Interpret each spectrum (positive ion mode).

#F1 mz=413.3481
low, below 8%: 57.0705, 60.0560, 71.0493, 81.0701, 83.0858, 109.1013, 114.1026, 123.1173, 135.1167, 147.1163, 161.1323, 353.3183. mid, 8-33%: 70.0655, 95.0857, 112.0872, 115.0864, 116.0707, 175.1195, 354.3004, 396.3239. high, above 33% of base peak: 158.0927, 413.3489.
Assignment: [M+H]+ of C16:0 N-Acyl Arginine (C22H44N4O3); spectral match. CCCCCCCCCCCCCCCC(=O)NC(CCCN=C(N)N)C(=O)O Branching and double-bond position are not determined by this spectrum. Elutes at 357 s.
Annotated peaks: 57.0705 C4H9+; 70.0655 C4H8N+; 71.0493 C4H7O+; 81.0701 C6H9+; 83.0858 C6H11+; 95.0857 C7H11+; 109.1013 C8H13+; 112.0872 C5H10N3+; 114.1026 C5H12N3+; 115.0864 C5H11N2O+; 116.0707 C5H10NO2+; 123.1173 C9H15+; 158.0927 C6H12N3O2+; 175.1195 C6H15N4O2+; 354.3004 C21H40NO3+ (CH5N3 lost); 396.3239 C22H42N3O3+ (NH3 lost); 413.3489 C22H45N4O3+ (precursor)

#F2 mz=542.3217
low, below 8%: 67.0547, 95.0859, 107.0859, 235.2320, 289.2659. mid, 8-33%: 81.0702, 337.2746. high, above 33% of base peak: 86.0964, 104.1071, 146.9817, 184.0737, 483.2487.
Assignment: C26H50NNaO7P+; most likely C26H50NO7P as [M+Na]+. No structure assigned. Class: Glycerophospholipids. Elutes at 347 s.
Annotated peaks: 81.0702 C6H9+; 86.0964 C5H12N+; 95.0859 C7H11+; 104.1071 C5H14NO+; 107.0859 C8H11+; 146.9817 C2H5NaO4P+; 337.2746 C21H37O3+; 483.2487 C23H41NaO7P+ (C3H9N lost)

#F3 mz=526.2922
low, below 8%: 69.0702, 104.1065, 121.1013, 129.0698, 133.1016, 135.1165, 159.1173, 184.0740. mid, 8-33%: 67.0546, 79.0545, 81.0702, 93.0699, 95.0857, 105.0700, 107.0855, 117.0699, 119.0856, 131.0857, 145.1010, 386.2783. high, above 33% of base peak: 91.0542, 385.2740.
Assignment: lysophosphatidylethanolamine; LPE 22:6; C27H44NO7P; [M+H]+. Elutes at 350 s.
Annotated peaks: 67.0546 C5H7+; 69.0702 C5H9+; 79.0545 C6H7+; 81.0702 C6H9+; 91.0542 C7H7+; 93.0699 C7H9+; 95.0857 C7H11+; 105.0700 C8H9+; 107.0855 C8H11+; 117.0699 C9H9+; 119.0856 C9H11+; 121.1013 C9H13+; 129.0698 C10H9+; 131.0857 C10H11+; 133.1016 C10H13+; 135.1165 C10H15+; 145.1010 C11H13+; 159.1173 C12H15+; 385.2740 C25H37O3+ (C2H8NO4P lost)

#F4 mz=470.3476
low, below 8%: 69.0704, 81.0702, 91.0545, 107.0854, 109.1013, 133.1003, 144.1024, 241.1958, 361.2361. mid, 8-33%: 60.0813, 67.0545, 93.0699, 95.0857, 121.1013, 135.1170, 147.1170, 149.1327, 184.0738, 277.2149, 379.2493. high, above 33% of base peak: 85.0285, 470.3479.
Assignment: CAR 19:2;O2, C26H47NO6, [M+H]+; acylcarnitine by its class-specific fragments. Only the carbons, unsaturation and extra oxygens of the chain are known. Elutes at 342 s.
Annotated peaks: 60.0813 C3H10N+; 67.0545 C5H7+; 81.0702 C6H9+; 85.0285 C4H5O2+; 93.0699 C7H9+; 95.0857 C7H11+; 107.0854 C8H11+; 121.1013 C9H13+; 135.1170 C10H15+; 147.1170 C11H15+; 149.1327 C11H17+; 470.3479 C26H48NO6+ (precursor)

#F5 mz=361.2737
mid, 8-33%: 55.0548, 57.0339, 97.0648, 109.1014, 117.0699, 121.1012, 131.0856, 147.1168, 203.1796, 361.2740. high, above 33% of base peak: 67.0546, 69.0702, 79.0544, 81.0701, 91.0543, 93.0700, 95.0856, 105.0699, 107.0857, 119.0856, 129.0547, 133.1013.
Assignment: Ion formula C23H37O3+; adduct and structure open. Elutes at 351 s.
Annotated peaks: 55.0548 C4H7+; 57.0339 C3H5O+; 67.0546 C5H7+; 69.0702 C5H9+; 79.0544 C6H7+; 81.0701 C6H9+; 91.0543 C7H7+; 93.0700 C7H9+; 95.0856 C7H11+; 97.0648 C6H9O+; 105.0699 C8H9+; 107.0857 C8H11+; 109.1014 C8H13+; 117.0699 C9H9+; 119.0856 C9H11+; 121.1012 C9H13+; 129.0547 C6H9O3+; 131.0856 C10H11+; 133.1013 C10H13+; 147.1168 C11H15+; 203.1796 C15H23+ (C8H14O3 lost); 361.2740 C23H37O3+ (precursor)

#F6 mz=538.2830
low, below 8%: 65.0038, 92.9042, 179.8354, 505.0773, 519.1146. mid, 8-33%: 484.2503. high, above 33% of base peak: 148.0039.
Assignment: Not annotated. Elutes at 364 s.

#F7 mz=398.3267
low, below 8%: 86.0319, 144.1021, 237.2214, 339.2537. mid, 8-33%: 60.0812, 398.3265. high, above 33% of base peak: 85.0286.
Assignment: Ion formula C23H44NO4+; adduct and structure open. Class: Fatty Acyls. Elutes at 362 s.
Annotated peaks: 60.0812 C3H10N+; 85.0286 C4H5O2+; 398.3265 C23H44NO4+ (precursor)

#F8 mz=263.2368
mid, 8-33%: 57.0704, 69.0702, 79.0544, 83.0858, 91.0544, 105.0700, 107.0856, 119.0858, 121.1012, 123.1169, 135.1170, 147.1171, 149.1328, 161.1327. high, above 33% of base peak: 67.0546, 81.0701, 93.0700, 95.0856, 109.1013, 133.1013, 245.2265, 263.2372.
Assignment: Ion formula C18H31O+; adduct and structure open. Class: Fatty Acyls. Elutes at 345 s.
Annotated peaks: 57.0704 C4H9+; 67.0546 C5H7+ (C13H24O lost); 69.0702 C5H9+ (C13H22O lost); 79.0544 C6H7+ (C12H24O lost); 81.0701 C6H9+ (C12H22O lost); 83.0858 C6H11+ (C12H20O lost); 91.0544 C7H7+ (C11H24O lost); 93.0700 C7H9+ (C11H22O lost); 95.0856 C7H11+ (C11H20O lost); 105.0700 C8H9+ (C10H22O lost); 107.0856 C8H11+ (C10H20O lost); 109.1013 C8H13+ (C10H18O lost); 119.0858 C9H11+ (C9H20O lost); 121.1012 C9H13+ (C9H18O lost); 123.1169 C9H15+ (C9H16O lost); 133.1013 C10H13+ (C8H18O lost); 135.1170 C10H15+ (C8H16O lost); 147.1171 C11H15+ (C7H16O lost); 149.1328 C11H17+ (C7H14O lost); 161.1327 C12H17+ (C6H14O lost); 245.2265 C18H29+ (H2O lost); 263.2372 C18H31O+ (precursor)

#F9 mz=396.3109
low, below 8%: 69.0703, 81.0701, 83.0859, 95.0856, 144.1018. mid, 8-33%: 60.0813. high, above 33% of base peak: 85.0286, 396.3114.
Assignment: Ion formula C23H42NO4+; adduct and structure open. Class: Fatty Acyls. Elutes at 342 s.
Annotated peaks: 60.0813 C3H10N+; 69.0703 C5H9+; 83.0859 C6H11+; 85.0286 C4H5O2+; 95.0856 C7H11+; 396.3114 C23H42NO4+ (precursor)

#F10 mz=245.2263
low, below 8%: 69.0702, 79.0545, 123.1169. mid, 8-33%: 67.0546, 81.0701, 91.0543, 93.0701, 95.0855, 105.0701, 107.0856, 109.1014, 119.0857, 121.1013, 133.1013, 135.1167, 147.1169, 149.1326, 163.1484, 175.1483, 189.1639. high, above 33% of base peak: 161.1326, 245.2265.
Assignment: Ion formula C18H29+; adduct and structure open. Elutes at 346 s.
Annotated peaks: 67.0546 C5H7+ (C13H22 lost); 69.0702 C5H9+ (C13H20 lost); 79.0545 C6H7+ (C12H22 lost); 81.0701 C6H9+ (C12H20 lost); 91.0543 C7H7+ (C11H22 lost); 93.0701 C7H9+ (C11H20 lost); 95.0855 C7H11+ (C11H18 lost); 105.0701 C8H9+ (C10H20 lost); 107.0856 C8H11+ (C10H18 lost); 109.1014 C8H13+ (C10H16 lost); 119.0857 C9H11+ (C9H18 lost); 121.1013 C9H13+ (C9H16 lost); 123.1169 C9H15+ (C9H14 lost); 133.1013 C10H13+ (C8H16 lost); 135.1167 C10H15+ (C8H14 lost); 147.1169 C11H15+ (C7H14 lost); 149.1326 C11H17+ (C7H12 lost); 161.1326 C12H17+ (C6H12 lost); 163.1484 C12H19+ (C6H10 lost); 175.1483 C13H19+ (C5H10 lost); 189.1639 C14H21+ (C4H8 lost); 245.2265 C18H29+ (precursor)

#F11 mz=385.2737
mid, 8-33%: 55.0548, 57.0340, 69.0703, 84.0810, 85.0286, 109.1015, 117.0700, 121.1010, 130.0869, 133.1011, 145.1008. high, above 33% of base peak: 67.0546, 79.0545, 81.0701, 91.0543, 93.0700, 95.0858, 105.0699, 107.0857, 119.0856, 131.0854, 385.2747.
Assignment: Precursor ion composition C25H37O3+; no structure assigned. Elutes at 352 s.
Annotated peaks: 55.0548 C4H7+; 57.0340 C3H5O+; 67.0546 C5H7+; 69.0703 C5H9+; 79.0545 C6H7+; 81.0701 C6H9+; 85.0286 C4H5O2+; 91.0543 C7H7+; 93.0700 C7H9+; 95.0858 C7H11+; 105.0699 C8H9+; 107.0857 C8H11+; 109.1015 C8H13+; 117.0700 C9H9+; 119.0856 C9H11+; 121.1010 C9H13+; 131.0854 C10H11+; 133.1011 C10H13+; 145.1008 C11H13+; 385.2747 C25H37O3+ (precursor)

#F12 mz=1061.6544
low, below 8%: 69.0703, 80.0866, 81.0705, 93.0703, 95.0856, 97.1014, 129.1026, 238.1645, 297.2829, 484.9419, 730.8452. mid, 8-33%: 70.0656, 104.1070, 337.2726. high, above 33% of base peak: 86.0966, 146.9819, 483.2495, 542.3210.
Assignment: Ion formula C52H100N2NaO14P2+; adduct and structure open. Class: Glycerophospholipids. Elutes at 351 s.
Annotated peaks: 70.0656 C4H8N+; 86.0966 C5H12N+; 104.1070 C5H14NO+; 146.9819 C2H5NaO4P+; 337.2726 C19H38NaO3+

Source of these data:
Species: Mus musculus
Instrument: Q Exactive
Preparation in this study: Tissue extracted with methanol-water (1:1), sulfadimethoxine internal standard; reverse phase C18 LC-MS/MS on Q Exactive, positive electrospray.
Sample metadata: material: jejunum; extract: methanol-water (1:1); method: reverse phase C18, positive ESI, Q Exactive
Study: ABX 3D Mouse Plates 1-16
Tags: 3DMouse
